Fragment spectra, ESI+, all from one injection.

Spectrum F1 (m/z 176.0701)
146.0600=100% <C9H8NO+>
176.0705=58% <C10H10NO2+ precursor>
118.0654=26% <C8H8N+>
147.0634=12%
147.0445=12% <C9H7O2+>
149.0251=6%
125.0043=4%
119.0698=2%
106.9934=2%
119.0504=1%
92.1167=1%
88.0226=1%
91.0555=1%
Annotation: Ion formula probably C10H10NO2+. (p = 0.68). Observed at 3.7 min.

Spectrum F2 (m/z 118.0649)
118.0654=100% <C8H8N+ precursor>
91.0548=26% <C7H7+>
92.0581=2%
72.0458=1%
72.0820=1%
65.0399=1%
Annotation: The ion is C8H8N+. (p = 0.98). Observed at 3.8 min.

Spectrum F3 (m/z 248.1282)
146.0596=100% <C9H8NO+>
194.0807=77% <C10H12NO3+>
176.0702=71% <C10H10NO2+>
118.0651=8% <C8H8N+>
57.0706=8% <C4H9+>
177.0542=7% <C10H9O3+>
147.0437=6% <C9H7O2+>
149.0594=2%
146.0357=1%
Annotation: The ion is C14H18NO3+. (p = 0.98). Observed at 3.8 min.

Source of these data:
Species named by the depositors: Law enforcement seizures, Powder
Preparation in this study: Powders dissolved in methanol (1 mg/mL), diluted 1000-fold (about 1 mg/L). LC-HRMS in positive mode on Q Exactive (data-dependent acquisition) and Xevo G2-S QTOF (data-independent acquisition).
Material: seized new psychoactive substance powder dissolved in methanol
Extract: methanol
Data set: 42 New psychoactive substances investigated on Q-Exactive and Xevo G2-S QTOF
